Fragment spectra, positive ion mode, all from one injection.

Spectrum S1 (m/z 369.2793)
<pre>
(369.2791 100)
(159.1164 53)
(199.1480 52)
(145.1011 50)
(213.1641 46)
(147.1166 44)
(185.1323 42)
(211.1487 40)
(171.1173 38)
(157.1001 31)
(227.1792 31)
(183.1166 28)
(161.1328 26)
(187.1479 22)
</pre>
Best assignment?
Composition C25H37O2+; not identified further. Class: Steroids and steroid derivatives. Observed at 5.2 min.
Fragment ions: 145.1011: C11H13+ | 147.1166: C11H15+ | 159.1164: C12H15+ | 161.1328: C12H17+ | 171.1173: C13H15+ | 183.1166: C14H15+ | 185.1323: C14H17+ | 187.1479: C14H19+ | 199.1480: C15H19+ | 211.1487: C16H19+ | 213.1641: C16H21+ | 227.1792: C17H23+ | 369.2791: precursor

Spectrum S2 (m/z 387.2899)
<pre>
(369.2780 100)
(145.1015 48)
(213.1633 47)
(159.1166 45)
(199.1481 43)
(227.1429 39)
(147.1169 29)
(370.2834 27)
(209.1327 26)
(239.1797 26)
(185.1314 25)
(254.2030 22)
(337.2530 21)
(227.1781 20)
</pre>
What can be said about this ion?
Composition C25H39O3+; not identified further. Observed at 5.2 min.
Fragment ions: 145.1015: C11H13+ | 147.1169: C11H15+ | 159.1166: C12H15+ | 199.1481: C15H19+ | 209.1327: C16H17+ | 213.1633: C16H21+ | 227.1429: C16H19O+ | 239.1797: C18H23+ | 254.2030: C19H26+• | 337.2530: C24H33O+ loss of CH6O2 | 369.2780: C25H37O2+ loss of H2O

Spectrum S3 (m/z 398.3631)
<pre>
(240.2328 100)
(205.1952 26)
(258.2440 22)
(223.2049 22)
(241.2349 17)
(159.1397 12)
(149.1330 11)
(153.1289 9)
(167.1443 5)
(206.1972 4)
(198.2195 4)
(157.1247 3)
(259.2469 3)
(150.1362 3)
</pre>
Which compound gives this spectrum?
Composition C24H48NO3+; not identified further. Observed at 5.2 min.
Fragment ions: 149.1330: C11H17+ | 205.1952: C15H25+ | 223.2049: C15H27O+ | 240.2328: C15H30NO+

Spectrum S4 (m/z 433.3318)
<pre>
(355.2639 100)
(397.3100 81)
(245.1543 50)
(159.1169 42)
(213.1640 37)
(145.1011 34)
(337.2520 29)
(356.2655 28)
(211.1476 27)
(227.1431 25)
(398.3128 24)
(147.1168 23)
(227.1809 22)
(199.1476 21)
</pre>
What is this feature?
Composition C27H45O4+; not identified further. Class: Steroids and steroid derivatives. Observed at 5.6 min.
Fragment ions: 145.1011: C11H13+ | 147.1168: C11H15+ | 159.1169: C12H15+ | 199.1476: C15H19+ | 211.1476: C16H19+ | 213.1640: C16H21+ | 227.1431: C16H19O+ | 245.1543: C16H21O2+ | 337.2520: C24H33O+ loss of C3H12O3 | 355.2639: C24H35O2+ loss of C3H10O2 | 397.3100: C27H41O2+ loss of 2 H2O
Chance of each structure for C27H46O5 [M+H-H2O]+: CC(C)OC(=O)CCC(C)C1CCC2C3C(O)CC4CC(O)CCC4(C)C3CC(O)C12C: 39% | CCCOC(=O)CCC(C)C1CCC2C3C(O)CC4CC(O)CCC4(C)C3CC(O)C12C: 12% | CC(C)OC1CC2CC(O)CCC2(C)C2CC(O)C3(C)C(C(C)CCC(=O)O)CCC3C12: 4% | CC(C)OC1CCC2(C)C(C1)CC(O)C1C2CC(O)C2(C)C(C(C)CCC(=O)O)CCC12: 4% | not listed: 41%

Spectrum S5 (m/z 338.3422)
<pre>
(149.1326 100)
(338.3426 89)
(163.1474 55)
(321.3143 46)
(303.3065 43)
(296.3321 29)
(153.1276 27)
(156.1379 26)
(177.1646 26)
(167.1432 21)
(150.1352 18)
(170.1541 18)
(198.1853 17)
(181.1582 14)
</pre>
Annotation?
Likely formula C22H43NO ([M+H]+, ion C22H44NO+). Observed at 5.8 min.
Fragment ions: 149.1326: C11H17+ | 153.1276: C10H17O+ | 156.1379: C9H18NO+ | 163.1474: C12H19+ | 167.1432: C11H19O+ | 170.1541: C10H20NO+ | 177.1646: C13H21+ | 181.1582: C12H21O+ | 198.1853: C12H24NO+ | 296.3321: C20H42N+ loss of C2H2O | 321.3143: C22H41O+ loss of NH3 | 338.3426: precursor

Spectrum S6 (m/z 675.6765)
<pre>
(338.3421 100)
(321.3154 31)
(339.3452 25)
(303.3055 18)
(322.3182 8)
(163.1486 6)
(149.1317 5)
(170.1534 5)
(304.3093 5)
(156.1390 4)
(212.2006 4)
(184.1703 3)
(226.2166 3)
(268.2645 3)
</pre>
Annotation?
Composition C44H87N2O2+; not identified further. Class: Fatty Acyls. Observed at 5.8 min.
Fragment ions: 149.1317: C11H17+ | 156.1390: C9H18NO+ | 163.1486: C12H19+ | 170.1534: C10H20NO+ | 303.3055: C22H39+ | 321.3154: C22H41O+ | 338.3421: C22H44NO+

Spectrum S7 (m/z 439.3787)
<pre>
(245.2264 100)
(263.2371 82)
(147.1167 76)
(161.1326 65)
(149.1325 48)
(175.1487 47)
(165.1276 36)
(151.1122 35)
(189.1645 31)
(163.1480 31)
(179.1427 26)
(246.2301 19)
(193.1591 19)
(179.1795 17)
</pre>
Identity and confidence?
[M+H]+ of Ricinoleic acid-C9:0 (C27H50O4); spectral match. CCCCCCCCC(=O)OC(CC=CCCCCCCCC(=O)O)CCCCCC Chain, branch and double-bond positions are not determined. Observed at 6.0 min.
Fragment ions: 147.1167: C11H15+ | 149.1325: C11H17+ | 151.1122: C10H15O+ | 161.1326: C12H17+ | 163.1480: C12H19+ | 165.1276: C11H17O+ | 175.1487: C13H19+ | 179.1427: C12H19O+ | 179.1795: C13H23+ | 189.1645: C14H21+ | 193.1591: C13H21O+ | 263.2371: C18H31O+

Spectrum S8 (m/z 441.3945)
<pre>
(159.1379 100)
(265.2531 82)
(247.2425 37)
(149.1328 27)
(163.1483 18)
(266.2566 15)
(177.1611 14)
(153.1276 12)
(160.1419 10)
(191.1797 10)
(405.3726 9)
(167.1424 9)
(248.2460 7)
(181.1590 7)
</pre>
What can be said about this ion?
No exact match. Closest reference: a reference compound, CCCCCCCCCCCCCC(CC(=O)O)OC(=O)CCCCCCCC ([M+H]+ 413.3625), shifted by +28.0313 (+C2H4). So [M+H]+ of C27H52O4. Reads as C2H4 more (chain two carbons longer, or two methyls). Observed at 6.3 min.
Fragment ions: 149.1328: C11H17+ | 153.1276: C10H17O+ | 159.1379: C9H19O2+ | 163.1483: C12H19+ | 167.1424: C11H19O+ | 181.1590: C12H21O+ | 191.1797: C14H23+ | 265.2531: C18H33O+

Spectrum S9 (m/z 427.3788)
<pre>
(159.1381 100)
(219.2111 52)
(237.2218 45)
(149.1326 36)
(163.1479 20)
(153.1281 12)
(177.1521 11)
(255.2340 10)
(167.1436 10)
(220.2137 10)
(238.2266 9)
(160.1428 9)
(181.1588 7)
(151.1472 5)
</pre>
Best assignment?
Likely formula C26H50O4 ([M+H]+, ion C26H51O4+). Observed at 6.7 min.
Fragment ions: 149.1326: C11H17+ | 151.1472: C11H19+ | 153.1281: C10H17O+ | 159.1381: C9H19O2+ | 163.1479: C12H19+ | 167.1436: C11H19O+ | 181.1588: C12H21O+ | 219.2111: C16H27+ | 237.2218: C16H29O+
Chance of each structure for C26H50O4 [M+H]+: CCCCCCCCCCCCCCC(CC(=O)O)OC(=O)CCCCCCCC: 30% | 9-nonanoyloxyheptadecanoic acid, CCCCCCCCC(=O)OC(CCCCCCCC)CCCCCCCC(=O)O: 5% | not listed: 65%

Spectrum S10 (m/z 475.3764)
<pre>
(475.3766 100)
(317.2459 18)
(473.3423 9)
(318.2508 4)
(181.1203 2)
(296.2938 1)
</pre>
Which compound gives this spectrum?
Likely formula C28H52O4 ([M+Na]+, ion C28H52NaO4+). Observed at 6.8 min.
Fragment ions: 181.1203: C9H18NaO2+ | 317.2459: C19H34NaO2+ | 475.3766: precursor
Chance of each structure for C28H52O4 [M+Na]+: 8-nonanoyloxynonadec-9-enoic acid, CCCCCCCCCC=CC(CCCCCCC(=O)O)OC(=O)CCCCCCCC: 44% | CCCCCCCCC(=O)OC1C(C)(CC)C(OC(=O)CCCCCCCC)C1(C)CC: 6% | not listed: 50%

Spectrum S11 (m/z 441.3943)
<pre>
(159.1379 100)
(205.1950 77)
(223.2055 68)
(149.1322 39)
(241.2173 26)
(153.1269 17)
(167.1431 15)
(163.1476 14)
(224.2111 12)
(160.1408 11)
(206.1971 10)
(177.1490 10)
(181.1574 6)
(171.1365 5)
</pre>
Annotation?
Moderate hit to 3-hydroxy octanoic acid-C19:0, CCCCCCCCCCCCCCCCCCC(=O)OC(CCCCC)CC(=O)O; C27H52O4 as [M+H]+. The formula is firmer than the structure. The spectrum does not place double bonds or branches. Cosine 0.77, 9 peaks. Observed at 7.0 min.
Fragment ions: 149.1322: C11H17+ | 153.1269: C10H17O+ | 159.1379: C9H19O2+ | 177.1490: C9H21O3+ | 205.1950: C15H25+ | 223.2055: C15H27O+

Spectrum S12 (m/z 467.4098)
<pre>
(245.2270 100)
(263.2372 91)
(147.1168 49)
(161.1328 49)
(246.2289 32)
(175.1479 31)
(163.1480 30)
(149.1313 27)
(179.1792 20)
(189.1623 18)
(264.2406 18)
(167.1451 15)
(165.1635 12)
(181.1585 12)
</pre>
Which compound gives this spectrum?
Likely formula C29H54O4 ([M+H]+, ion C29H55O4+). Class: Fatty Acyls. Observed at 7.1 min.
Fragment ions: 147.1168: C11H15+ | 161.1328: C12H17+ | 163.1480: C12H19+ | 165.1635: C12H21+ | 175.1479: C13H19+ | 179.1792: C13H23+ | 181.1585: C12H21O+ | 245.2270: C18H29+ | 263.2372: C18H31O+
Chance of each structure for C29H54O4 [M+H]+: CCCCCCCCCCC(=O)OC(CC=CCCCCCCCC(=O)O)CCCCCC: 17% | CCCCCCCCC=CCCCCCC(CC(=O)O)OC(=O)CCCCCCCCCC (in silico): 3% | not listed: 80%

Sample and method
MS platform: maXis
Preparation in this study: Chemically synthesized acyl ester mixtures; LC-MS/MS on Bruker maXis HD Q-ToF, Kinetex polar C18 column, water/acetonitrile with 0.1% formic acid gradient, positive mode.
Material: synthetic acyl ester mixture with fatty acid C9:0
Method: LC-MS/MS, maXis Q-ToF, positive mode
Run type: standard
Study: Synthetic mixtures of acyl esters
